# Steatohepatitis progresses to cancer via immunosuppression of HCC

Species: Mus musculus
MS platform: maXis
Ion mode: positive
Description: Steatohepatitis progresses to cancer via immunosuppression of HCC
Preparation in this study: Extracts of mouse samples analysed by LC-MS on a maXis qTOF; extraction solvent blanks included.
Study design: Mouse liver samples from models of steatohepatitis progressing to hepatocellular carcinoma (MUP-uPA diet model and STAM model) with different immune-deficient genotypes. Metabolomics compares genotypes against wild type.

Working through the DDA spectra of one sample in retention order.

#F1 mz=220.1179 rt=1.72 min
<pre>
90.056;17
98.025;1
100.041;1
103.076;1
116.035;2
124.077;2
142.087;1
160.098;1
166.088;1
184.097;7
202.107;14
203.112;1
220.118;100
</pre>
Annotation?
Neutral losses: H2O (water) to 202.107, H4O2 (two waters) to 184.097. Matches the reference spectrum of pantothenic acid. Formula C9H17NO5, ion [M+H]+, structure CC(C)(CO)C(O)C(=O)NCCC(=O)O.

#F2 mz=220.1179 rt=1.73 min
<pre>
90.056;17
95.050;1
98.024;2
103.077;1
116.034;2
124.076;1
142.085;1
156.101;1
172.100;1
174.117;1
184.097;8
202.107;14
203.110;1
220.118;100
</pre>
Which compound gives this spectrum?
Neutral formula C9H17NO5 ([M+H]+); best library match pantothenic acid, SMILES CC(C)(CO)C(O)C(=O)NCCC(=O)O.

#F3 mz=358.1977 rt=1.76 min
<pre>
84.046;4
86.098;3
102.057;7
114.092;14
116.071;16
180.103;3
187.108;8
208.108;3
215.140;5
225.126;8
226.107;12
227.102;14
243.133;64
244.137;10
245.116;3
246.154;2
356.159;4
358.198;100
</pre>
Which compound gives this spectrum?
Fragments: 243.133 C11H19N2O4+, 116.071 C5H10NO2+, 114.092 C6H12NO+. C16H28N3O6+; most likely C16H27N3O6 as [M+H]+. No structure assigned.
Ranked candidates for C16H27N3O6 [M+H]+: 0.17 NCCCCCC(=O)NC(CCC(=O)O)C(=O)N1CCCC1C(=O)O (in silico); 0.83 none of these

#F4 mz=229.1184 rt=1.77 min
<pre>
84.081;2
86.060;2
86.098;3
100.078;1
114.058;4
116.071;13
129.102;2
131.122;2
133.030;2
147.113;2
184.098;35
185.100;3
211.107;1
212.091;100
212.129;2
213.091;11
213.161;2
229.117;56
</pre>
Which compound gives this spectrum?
Fragments: 212.091 C10H14NO4+, 184.098 C9H14NO3+, 116.071 C5H10NO2+. C10H17N2O4+; most likely C10H16N2O4 as [M+H]+. No structure assigned. Class: Carboxylic acids and derivatives.
Ranked candidates for C10H16N2O4 [M+H]+: 0.21 NC(=O)CCCC(=O)N1CCCC1C(=O)O (in silico); 0.79 none of these

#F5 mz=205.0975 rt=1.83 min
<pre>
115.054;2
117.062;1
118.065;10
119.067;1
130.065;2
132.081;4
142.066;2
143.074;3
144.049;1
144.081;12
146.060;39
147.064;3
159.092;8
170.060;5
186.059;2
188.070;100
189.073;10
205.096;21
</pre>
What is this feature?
Neutral losses: H3N (ammonia) to 188.070. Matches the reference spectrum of Tryptophan. Formula C11H12N2O2, ion [M+H]+, structure c12ccccc1c(CC(N)C(=O)O)c[nH]2. The isomer O=C(O)CNCc1c[nH]c2ccccc12 fits about as well.

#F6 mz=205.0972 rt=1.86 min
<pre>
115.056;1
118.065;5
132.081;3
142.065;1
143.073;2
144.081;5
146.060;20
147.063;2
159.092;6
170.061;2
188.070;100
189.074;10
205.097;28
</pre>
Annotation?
The precursor loses H3N (ammonia) to 188.070. [M+H]+ of Tryptophan (C11H12N2O2); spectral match. NC(Cc1c[nH]c2ccccc12)C(=O)O Ambiguous: O=C(O)CNCc1c[nH]c2ccccc12 fits too.

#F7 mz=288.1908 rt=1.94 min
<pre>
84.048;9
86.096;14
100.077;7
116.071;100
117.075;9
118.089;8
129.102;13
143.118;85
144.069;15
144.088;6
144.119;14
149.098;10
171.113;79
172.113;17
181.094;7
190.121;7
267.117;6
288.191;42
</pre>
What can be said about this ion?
Peaks explained: 143.118 C7H15N2O+, 116.071 C5H10NO2+. C13H26N3O4+; most likely C13H25N3O4 as [M+H]+. No structure assigned.
Ranked candidates for C13H25N3O4 [M+H]+: 0.17 Gly-Ile-Val, CCC(C)C(NC(=O)CN)C(=O)NC(C(=O)O)C(C)C; 0.09 Gly-Leu-Val, CC(C)CC(NC(=O)CN)C(=O)NC(C(=O)O)C(C)C; 0.03 Gly-Val-Ile, CCC(C)C(NC(=O)C(NC(=O)CN)C(C)C)C(=O)O; 0.71 none of these

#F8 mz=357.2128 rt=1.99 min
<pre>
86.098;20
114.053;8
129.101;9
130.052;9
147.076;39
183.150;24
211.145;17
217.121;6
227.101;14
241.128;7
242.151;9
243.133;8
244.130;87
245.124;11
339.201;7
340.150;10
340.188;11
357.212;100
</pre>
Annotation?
Assigned ions: 244.130 C10H18N3O4+, 183.150 C10H19N2O+, 147.076 C5H11N2O3+. C16H29N4O5+; most likely C16H28N4O5 as [M+H]+. No structure assigned.
Ranked candidates for C16H28N4O5 [M+H]+: 0.12 Ile-Pro-Gln, CCC(C)C(N)C(=O)N1CCCC1C(=O)NC(CCC(N)=O)C(=O)O; 0.12 Leu-Pro-Gln, CC(C)CC(N)C(=O)N1CCCC1C(=O)NC(CCC(N)=O)C(=O)O; 0.76 none of these

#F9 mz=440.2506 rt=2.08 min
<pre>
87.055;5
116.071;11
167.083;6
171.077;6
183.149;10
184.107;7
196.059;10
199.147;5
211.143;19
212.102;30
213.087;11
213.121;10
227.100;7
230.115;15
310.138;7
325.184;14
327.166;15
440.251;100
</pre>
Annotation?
C20H34N5O6+; most likely C20H33N5O6 as [M+H]+. No structure assigned.

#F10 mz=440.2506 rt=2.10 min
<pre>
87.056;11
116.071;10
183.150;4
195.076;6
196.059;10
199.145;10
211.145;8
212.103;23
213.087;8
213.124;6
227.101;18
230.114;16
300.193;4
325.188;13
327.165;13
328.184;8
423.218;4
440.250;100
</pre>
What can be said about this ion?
Fragment formulas: 327.165 C14H23N4O5+, 325.188 C15H25N4O4+, 230.114 C9H16N3O4+, 212.103 C9H14N3O3+, 116.071 C5H10NO2+, 87.056 C3H7N2O+. C20H34N5O6+; most likely C20H33N5O6 as [M+H]+. No structure assigned.

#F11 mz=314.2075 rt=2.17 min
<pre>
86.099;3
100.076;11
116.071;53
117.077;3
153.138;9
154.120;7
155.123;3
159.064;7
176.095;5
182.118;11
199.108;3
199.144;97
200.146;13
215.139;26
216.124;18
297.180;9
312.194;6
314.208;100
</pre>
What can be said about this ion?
C15H28N3O4+; most likely C15H27N3O4 as [M+H]+. No structure assigned.

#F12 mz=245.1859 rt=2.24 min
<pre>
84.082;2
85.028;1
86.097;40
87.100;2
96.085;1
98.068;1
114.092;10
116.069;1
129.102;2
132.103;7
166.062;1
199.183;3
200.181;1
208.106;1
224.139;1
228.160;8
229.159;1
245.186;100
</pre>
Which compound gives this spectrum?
C12H25N2O3+; most likely C12H24N2O3 as [M+H]+. No structure assigned.
Ranked candidates for C12H24N2O3 [M+H]+: 0.22 2-(6-aminohexanoylamino)-4-methylpentanoic acid, CC(C)CC(NC(=O)CCCCCN)C(=O)O; 0.08 2-(6-aminohexanoylamino)-3-methylpentanoic acid, CCC(C)C(NC(=O)CCCCCN)C(=O)O; 0.07 N-(6-aminohexanoyl)-6-aminohexanoic acid, NCCCCCC(=O)NCCCCCC(=O)O; 0.63 none of these

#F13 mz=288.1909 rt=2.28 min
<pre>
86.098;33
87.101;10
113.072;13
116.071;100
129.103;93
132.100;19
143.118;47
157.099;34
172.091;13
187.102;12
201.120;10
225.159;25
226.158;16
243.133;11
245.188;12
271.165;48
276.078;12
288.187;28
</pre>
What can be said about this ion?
The ion is C13H26N3O4+.

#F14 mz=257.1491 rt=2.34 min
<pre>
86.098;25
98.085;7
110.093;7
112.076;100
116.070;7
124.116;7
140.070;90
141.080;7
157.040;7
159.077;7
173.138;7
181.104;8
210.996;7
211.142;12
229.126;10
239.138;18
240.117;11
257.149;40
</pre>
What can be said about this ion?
The ion is C12H21N2O4+.

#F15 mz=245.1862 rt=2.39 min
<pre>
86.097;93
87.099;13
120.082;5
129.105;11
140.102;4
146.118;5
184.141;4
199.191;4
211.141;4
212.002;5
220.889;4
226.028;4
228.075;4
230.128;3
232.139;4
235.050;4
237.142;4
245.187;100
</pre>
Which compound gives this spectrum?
C12H25N2O3+; most likely C12H24N2O3 as [M+H]+. No structure assigned.
Ranked candidates for C12H24N2O3 [M+H]+: 0.07 Leucylleucine, CC(C)CC(N)C(=O)NC(CC(C)C)C(=O)O; 0.05 H-Leu-Ile-OH, CCC(C)C(NC(=O)C(N)CC(C)C)C(=O)O; 0.88 none of these

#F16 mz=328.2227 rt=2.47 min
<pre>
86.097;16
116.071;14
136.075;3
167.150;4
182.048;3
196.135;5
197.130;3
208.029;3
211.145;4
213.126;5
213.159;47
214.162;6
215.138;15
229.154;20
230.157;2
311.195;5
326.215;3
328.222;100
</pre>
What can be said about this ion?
C16H30N3O4+; most likely C16H29N3O4 as [M+H]+. No structure assigned.
Ranked candidates for C16H29N3O4 [M+H]+: 0.06 Leu-Val-Pro, CC(C)CC(N)C(=O)NC(C(=O)N1CCCC1C(=O)O)C(C)C; 0.04 Ile-Val-Pro, CCC(C)C(N)C(=O)NC(C(=O)N1CCCC1C(=O)O)C(C)C; 0.03 Val-Leu-Pro, CC(C)CC(NC(=O)C(N)C(C)C)C(=O)N1CCCC1C(=O)O; 0.87 none of these

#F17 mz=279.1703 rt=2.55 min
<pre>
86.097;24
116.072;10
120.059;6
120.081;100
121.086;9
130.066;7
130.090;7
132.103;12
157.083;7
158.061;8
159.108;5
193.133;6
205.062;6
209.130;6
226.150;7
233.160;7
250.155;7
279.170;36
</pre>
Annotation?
C15H23N2O3+; most likely C15H22N2O3 as [M+H]+. No structure assigned.

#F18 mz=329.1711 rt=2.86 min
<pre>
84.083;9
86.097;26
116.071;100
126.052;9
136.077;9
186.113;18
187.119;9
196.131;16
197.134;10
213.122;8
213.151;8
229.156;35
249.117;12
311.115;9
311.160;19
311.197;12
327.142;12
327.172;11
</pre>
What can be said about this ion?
The ion is C15H25N2O6+. Class: Carboxylic acids and derivatives.

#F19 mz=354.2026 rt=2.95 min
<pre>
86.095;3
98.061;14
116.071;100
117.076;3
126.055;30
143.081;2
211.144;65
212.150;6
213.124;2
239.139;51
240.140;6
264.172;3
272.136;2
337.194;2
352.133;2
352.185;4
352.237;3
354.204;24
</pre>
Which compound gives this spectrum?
C17H28N3O5+; most likely C17H27N3O5 as [M+H]+. No structure assigned.
Ranked candidates for C17H27N3O5 [M+H]+: 0.12 CCC(C)C(NC(=O)C1CCCN1C=O)C(=O)N1CCCC1C(=O)O (in silico); 0.06 CC(C)CC(NC(=O)C1CCCN1C=O)C(=O)N1CCCC1C(=O)O (in silico); 0.82 none of these

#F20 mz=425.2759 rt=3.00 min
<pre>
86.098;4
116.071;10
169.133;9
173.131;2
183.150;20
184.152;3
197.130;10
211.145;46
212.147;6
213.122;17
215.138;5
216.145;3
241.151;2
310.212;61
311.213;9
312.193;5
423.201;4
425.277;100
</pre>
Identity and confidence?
Peaks explained: 310.212 C16H28N3O3+, 211.145 C11H19N2O2+, 183.150 C10H19N2O+. C21H37N4O5+; most likely C21H36N4O5 as [M+H]+. No structure assigned.
Ranked candidates for C21H36N4O5 [M+H]+: 0.07 CC(C)CC(N)C(=O)N1CCCC1C(=O)NC(C(=O)N1CCCC1C(=O)O)C(C)C (in silico); 0.05 CCC(C)C(N)C(=O)N1CCCC1C(=O)NC(C(=O)N1CCCC1C(=O)O)C(C)C (in silico); 0.88 none of these

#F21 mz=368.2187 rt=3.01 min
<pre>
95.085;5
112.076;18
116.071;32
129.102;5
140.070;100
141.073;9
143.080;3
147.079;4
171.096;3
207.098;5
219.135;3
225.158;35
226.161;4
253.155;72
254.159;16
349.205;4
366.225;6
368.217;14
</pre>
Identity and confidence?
C18H30N3O5+; most likely C18H29N3O5 as [M+H]+. No structure assigned.
Ranked candidates for C18H29N3O5 [M+H]+: 0.09 CCC(C)C(NC(=O)C1CCCN1C(C)=O)C(=O)N1CCCC1C(=O)O (in silico); 0.08 CC(=O)N1CCCC1C(=O)NC(CC(C)C)C(=O)N1CCCC1C(=O)O (in silico); 0.83 none of these

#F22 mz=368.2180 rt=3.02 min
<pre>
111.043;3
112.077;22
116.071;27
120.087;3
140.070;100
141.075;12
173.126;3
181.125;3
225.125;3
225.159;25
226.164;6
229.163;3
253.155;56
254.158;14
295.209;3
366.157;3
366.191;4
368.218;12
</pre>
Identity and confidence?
C18H30N3O5+; most likely C18H29N3O5 as [M+H]+. No structure assigned.
Ranked candidates for C18H29N3O5 [M+H]+: 0.09 CCC(C)C(NC(=O)C1CCCN1C(C)=O)C(=O)N1CCCC1C(=O)O (in silico); 0.08 CC(=O)N1CCCC1C(=O)NC(CC(C)C)C(=O)N1CCCC1C(=O)O (in silico); 0.83 none of these

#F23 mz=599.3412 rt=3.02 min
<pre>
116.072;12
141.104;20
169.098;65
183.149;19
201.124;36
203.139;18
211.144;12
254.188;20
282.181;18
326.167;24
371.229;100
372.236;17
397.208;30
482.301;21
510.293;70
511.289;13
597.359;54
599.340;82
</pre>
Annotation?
Peaks explained: 510.293 C24H40N5O7+, 397.208 C18H29N4O6+, 326.167 C10H24N5O7+, 254.188 C13H24N3O2+, 201.124 C9H17N2O3+, 169.098 C8H13N2O2+. C27H47N6O9+; most likely C27H46N6O9 as [M+H]+. No structure assigned.

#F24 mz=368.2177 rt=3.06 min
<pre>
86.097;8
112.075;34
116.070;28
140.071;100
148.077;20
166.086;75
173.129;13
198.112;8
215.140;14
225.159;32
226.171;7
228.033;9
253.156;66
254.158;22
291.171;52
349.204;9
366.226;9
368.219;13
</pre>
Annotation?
C18H30N3O5+; most likely C18H29N3O5 as [M+H]+. No structure assigned. Class: Polypeptides.
Ranked candidates for C18H29N3O5 [M+H]+: 0.09 CCC(C)C(NC(=O)C1CCCN1C(C)=O)C(=O)N1CCCC1C(=O)O (in silico); 0.05 CC(=O)N1CCCC1C(=O)NC(CC(C)C)C(=O)N1CCCC1C(=O)O (in silico); 0.86 none of these

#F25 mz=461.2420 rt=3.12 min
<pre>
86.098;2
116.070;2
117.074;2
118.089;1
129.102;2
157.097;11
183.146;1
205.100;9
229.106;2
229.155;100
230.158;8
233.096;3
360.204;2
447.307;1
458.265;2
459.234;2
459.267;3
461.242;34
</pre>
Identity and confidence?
The ion is C20H37N4O6S+. Class: Carboxylic acids and derivatives.

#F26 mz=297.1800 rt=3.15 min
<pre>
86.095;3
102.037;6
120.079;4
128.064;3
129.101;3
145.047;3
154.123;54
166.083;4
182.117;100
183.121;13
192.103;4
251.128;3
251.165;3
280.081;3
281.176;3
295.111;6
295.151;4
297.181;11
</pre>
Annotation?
C15H25N2O4+; most likely C15H24N2O4 as [M+H]+. No structure assigned.

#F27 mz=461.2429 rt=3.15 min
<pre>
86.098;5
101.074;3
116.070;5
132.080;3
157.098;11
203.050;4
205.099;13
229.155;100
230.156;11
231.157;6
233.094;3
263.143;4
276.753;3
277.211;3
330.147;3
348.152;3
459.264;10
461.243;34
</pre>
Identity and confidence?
C20H37N4O6S+; most likely C20H36N4O6S as [M+H]+. No structure assigned.
Ranked candidates for C20H36N4O6S [M+H]+: 0.13 CCC(C)C(NC(=O)C1CCCN1C(=O)C(CCSC)NC(=O)C(N)C(C)O)C(=O)O (in silico); 0.06 CSCCC(NC(=O)C(N)C(C)O)C(=O)N1CCCC1C(=O)NC(CC(C)C)C(=O)O (in silico); 0.81 none of these

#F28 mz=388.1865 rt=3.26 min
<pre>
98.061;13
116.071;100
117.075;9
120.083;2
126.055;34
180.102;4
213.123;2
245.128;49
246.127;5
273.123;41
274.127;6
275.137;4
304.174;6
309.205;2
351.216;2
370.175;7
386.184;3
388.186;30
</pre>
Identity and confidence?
C20H26N3O5+; most likely C20H25N3O5 as [M+H]+. No structure assigned.
Ranked candidates for C20H25N3O5 [M+H]+: 0.20 O=CN1CCCC1C(=O)NC(Cc1ccccc1)C(=O)N1CCCC1C(=O)O (in silico); 0.80 none of these

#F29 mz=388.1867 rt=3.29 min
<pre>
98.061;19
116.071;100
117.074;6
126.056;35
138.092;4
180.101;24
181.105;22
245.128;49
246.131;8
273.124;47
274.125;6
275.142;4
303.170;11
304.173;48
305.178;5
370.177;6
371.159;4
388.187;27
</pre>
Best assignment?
C20H26N3O5+; most likely C20H25N3O5 as [M+H]+. No structure assigned.
Ranked candidates for C20H25N3O5 [M+H]+: 0.20 O=CN1CCCC1C(=O)NC(Cc1ccccc1)C(=O)N1CCCC1C(=O)O (in silico); 0.80 none of these
